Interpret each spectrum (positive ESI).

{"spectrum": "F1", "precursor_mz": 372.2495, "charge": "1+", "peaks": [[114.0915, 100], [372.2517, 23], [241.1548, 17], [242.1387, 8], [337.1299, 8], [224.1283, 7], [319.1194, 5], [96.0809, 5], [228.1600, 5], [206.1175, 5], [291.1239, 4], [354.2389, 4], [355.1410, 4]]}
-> Ion C18H34N3O5+, likely [M+H]+ of C18H33N3O5; structure open. Retention 3.9 min.
Peaks:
m/z 96.0809 C6H10N+
m/z 114.0915 C6H12NO+
m/z 224.1283 C12H18NO3+
m/z 228.1600 C12H22NO3+
m/z 241.1548 C12H21N2O3+
m/z 242.1387 C12H20NO4+
m/z 372.2517 C18H34N3O5+ precursor

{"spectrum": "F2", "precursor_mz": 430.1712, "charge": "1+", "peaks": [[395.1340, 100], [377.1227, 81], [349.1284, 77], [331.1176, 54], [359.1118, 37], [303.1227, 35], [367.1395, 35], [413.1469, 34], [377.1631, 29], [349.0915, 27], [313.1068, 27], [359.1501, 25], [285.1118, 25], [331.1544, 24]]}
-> Ion C19H28NO10+, likely [M+NH4]+ of C19H24O10; structure open. Retention 3.9 min.
Peaks:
m/z 285.1118 C17H17O4+
m/z 303.1227 C17H19O5+
m/z 313.1068 C18H17O5+
m/z 331.1176 C18H19O6+ (loss of CH9NO4)
m/z 349.0915 C17H17O8+ (loss of C2H11NO2)
m/z 349.1284 C18H21O7+ (loss of CH7NO3)
m/z 359.1118 C19H19O7+ (loss of H9NO3)
m/z 367.1395 C18H23O8+ (loss of CH5NO2)
m/z 377.1227 C19H21O8+ (loss of 2 H2O + NH3)
m/z 395.1340 C19H23O9+ (loss of H2O + NH3)

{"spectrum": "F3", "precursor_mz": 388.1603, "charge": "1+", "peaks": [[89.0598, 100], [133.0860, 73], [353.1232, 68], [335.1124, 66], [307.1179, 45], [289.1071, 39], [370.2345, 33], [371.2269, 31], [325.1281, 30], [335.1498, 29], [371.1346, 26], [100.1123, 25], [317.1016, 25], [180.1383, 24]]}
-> Ion formula C17H26NO9+; adduct and structure open. Retention 3.8 min.
Peaks:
m/z 89.0598 C4H9O2+
m/z 133.0860 C6H13O3+
m/z 180.1383 C11H18NO+
m/z 289.1071 C16H17O5+ (loss of CH9NO4)
m/z 307.1179 C16H19O6+ (loss of CH7NO3)
m/z 317.1016 C17H17O6+ (loss of H9NO3)
m/z 325.1281 C16H21O7+ (loss of CH5NO2)
m/z 335.1124 C17H19O7+ (loss of 2 H2O + NH3)
m/z 353.1232 C17H21O8+ (loss of H2O + NH3)
m/z 371.1346 C17H23O9+ (loss of NH3)

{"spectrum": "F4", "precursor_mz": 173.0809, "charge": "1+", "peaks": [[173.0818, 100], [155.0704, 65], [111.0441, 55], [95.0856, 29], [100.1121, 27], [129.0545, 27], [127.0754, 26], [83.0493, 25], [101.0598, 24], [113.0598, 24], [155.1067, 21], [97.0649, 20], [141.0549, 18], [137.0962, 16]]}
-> Ion formula C8H13O4+; adduct and structure open. Possibly formed in the source. Retention 3.8 min.
Peaks:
m/z 83.0493 C5H7O+ (loss of C3H6O3)
m/z 95.0856 C7H11+ (loss of CH2O4)
m/z 97.0649 C6H9O+ (loss of C2H4O3)
m/z 101.0598 C5H9O2+ (loss of C3H4O2)
m/z 111.0441 C6H7O2+ (loss of C2H6O2)
m/z 113.0598 C6H9O2+ (loss of C2H4O2)
m/z 127.0754 C7H11O2+ (loss of CH2O2)
m/z 129.0545 C6H9O3+ (loss of C2H4O)
m/z 141.0549 C7H9O3+ (loss of CH4O)
m/z 155.0704 C8H11O3+ (loss of H2O)
m/z 173.0818 C8H13O4+ precursor

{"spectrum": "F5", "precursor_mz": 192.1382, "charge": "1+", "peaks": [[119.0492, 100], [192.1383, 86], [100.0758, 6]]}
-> Ion formula C12H18NO+; adduct and structure open. Likely class: Benzene and substituted derivatives. Retention 3.8 min.
Peaks:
m/z 100.0758 C5H10NO+ (loss of C7H8)
m/z 119.0492 C8H7O+ (loss of C4H11N)
m/z 192.1383 C12H18NO+ precursor

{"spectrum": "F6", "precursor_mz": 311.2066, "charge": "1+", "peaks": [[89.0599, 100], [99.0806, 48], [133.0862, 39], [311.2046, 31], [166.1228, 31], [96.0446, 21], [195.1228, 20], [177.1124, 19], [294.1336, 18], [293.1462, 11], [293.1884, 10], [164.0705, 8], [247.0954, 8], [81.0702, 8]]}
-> Ion C14H31O7+, likely [M+H]+ of C14H30O7; structure open. Retention 3.9 min.
Ranked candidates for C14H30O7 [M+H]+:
CCC(CO)(CO)COCCOCCOCCOCCO: 0.22
not listed: 0.78
Peaks:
m/z 81.0702 C6H9+
m/z 89.0599 C4H9O2+
m/z 99.0806 C6H11O+
m/z 133.0862 C6H13O3+
m/z 177.1124 C8H17O4+
m/z 195.1228 C8H19O5+
m/z 311.2046 C14H31O7+ precursor

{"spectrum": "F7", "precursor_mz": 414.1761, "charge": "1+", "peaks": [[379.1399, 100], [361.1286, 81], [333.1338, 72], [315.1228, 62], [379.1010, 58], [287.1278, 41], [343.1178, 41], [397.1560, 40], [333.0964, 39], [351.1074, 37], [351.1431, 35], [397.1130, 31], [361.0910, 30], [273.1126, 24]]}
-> Ion C19H28NO9+, likely [M+NH4]+ of C19H24O9; structure open. Retention 3.9 min.
Peaks:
m/z 273.1126 C16H17O4+
m/z 287.1278 C17H19O4+
m/z 315.1228 C18H19O5+ (loss of CH9NO4)
m/z 333.0964 C17H17O7+ (loss of C2H11NO2)
m/z 333.1338 C18H21O6+ (loss of CH7NO3)
m/z 343.1178 C19H19O6+ (loss of H9NO3)
m/z 351.1074 C17H19O8+ (loss of C2H9NO)
m/z 351.1431 C18H23O7+ (loss of CH5NO2)
m/z 361.1286 C19H21O7+ (loss of 2 H2O + NH3)
m/z 379.1399 C19H23O8+ (loss of H2O + NH3)

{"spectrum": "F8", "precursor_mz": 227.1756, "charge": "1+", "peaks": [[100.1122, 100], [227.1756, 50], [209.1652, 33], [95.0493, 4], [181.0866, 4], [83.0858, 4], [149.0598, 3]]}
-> Ion formula C12H23N2O2+; adduct and structure open. Retention 4.0 min.
Peaks:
m/z 95.0493 C6H7O+
m/z 100.1122 C6H14N+
m/z 209.1652 C12H21N2O+ (loss of H2O)
m/z 227.1756 C12H23N2O2+ precursor

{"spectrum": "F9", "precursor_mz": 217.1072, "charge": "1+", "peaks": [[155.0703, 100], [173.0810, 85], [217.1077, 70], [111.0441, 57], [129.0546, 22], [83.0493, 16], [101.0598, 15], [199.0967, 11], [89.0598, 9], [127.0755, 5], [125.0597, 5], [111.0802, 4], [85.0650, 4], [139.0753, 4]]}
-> Ion formula C10H17O5+; adduct and structure open. Retention 3.8 min.
Peaks:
m/z 83.0493 C5H7O+
m/z 89.0598 C4H9O2+
m/z 101.0598 C5H9O2+
m/z 111.0441 C6H7O2+
m/z 125.0597 C7H9O2+ (loss of C3H8O3)
m/z 127.0755 C7H11O2+ (loss of C3H6O3)
m/z 129.0546 C6H9O3+ (loss of C4H8O2)
m/z 155.0703 C8H11O3+ (loss of C2H6O2)
m/z 173.0810 C8H13O4+ (loss of C2H4O)
m/z 199.0967 C10H15O4+ (loss of H2O)
m/z 217.1077 C10H17O5+ precursor

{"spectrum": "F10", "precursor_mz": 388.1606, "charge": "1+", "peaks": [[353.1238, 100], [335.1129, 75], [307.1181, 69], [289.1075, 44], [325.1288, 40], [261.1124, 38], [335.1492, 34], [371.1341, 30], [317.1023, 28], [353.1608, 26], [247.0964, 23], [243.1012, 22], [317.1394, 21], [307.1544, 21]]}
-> Ion C17H26NO9+, likely [M+NH4]+ of C17H22O9; structure open. Likely class: Prenol lipids. Retention 3.9 min.
Peaks:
m/z 243.1012 C15H15O3+
m/z 247.0964 C14H15O4+
m/z 261.1124 C15H17O4+
m/z 289.1075 C16H17O5+ (loss of CH9NO4)
m/z 307.1181 C16H19O6+ (loss of CH7NO3)
m/z 317.1023 C17H17O6+ (loss of H9NO3)
m/z 325.1288 C16H21O7+ (loss of CH5NO2)
m/z 335.1129 C17H19O7+ (loss of 2 H2O + NH3)
m/z 353.1238 C17H21O8+ (loss of H2O + NH3)
m/z 371.1341 C17H23O9+ (loss of NH3)

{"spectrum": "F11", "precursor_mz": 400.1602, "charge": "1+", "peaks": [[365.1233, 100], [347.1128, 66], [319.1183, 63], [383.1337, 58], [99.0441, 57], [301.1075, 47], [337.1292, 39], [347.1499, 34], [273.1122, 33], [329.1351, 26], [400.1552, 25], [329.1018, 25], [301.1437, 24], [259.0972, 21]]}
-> Ion C18H26NO9+, likely [M+NH4]+ of C18H22O9; structure open. Retention 3.7 min.
Peaks:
m/z 99.0441 C5H7O2+
m/z 259.0972 C15H15O4+
m/z 273.1122 C16H17O4+
m/z 301.1075 C17H17O5+ (loss of CH9NO4)
m/z 319.1183 C17H19O6+ (loss of CH7NO3)
m/z 329.1018 C18H17O6+ (loss of H9NO3)
m/z 337.1292 C17H21O7+ (loss of CH5NO2)
m/z 347.1128 C18H19O7+ (loss of 2 H2O + NH3)
m/z 365.1233 C18H21O8+ (loss of H2O + NH3)
m/z 383.1337 C18H23O9+ (loss of NH3)

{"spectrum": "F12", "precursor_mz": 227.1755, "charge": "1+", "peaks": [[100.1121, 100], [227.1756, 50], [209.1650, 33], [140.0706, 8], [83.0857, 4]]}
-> Ion formula C12H23N2O2+; adduct and structure open. Retention 3.8 min.
Peaks:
m/z 100.1121 C6H14N+
m/z 140.0706 C7H10NO2+ (loss of C5H13N)
m/z 209.1650 C12H21N2O+ (loss of H2O)
m/z 227.1756 C12H23N2O2+ precursor

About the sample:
Source given for the study: environmental samples
Instrument: Q Exactive
Material: reef water dissolved organic matter
Setting: coral reef
Title: Moorea2021 Diel PearlJam Recharge
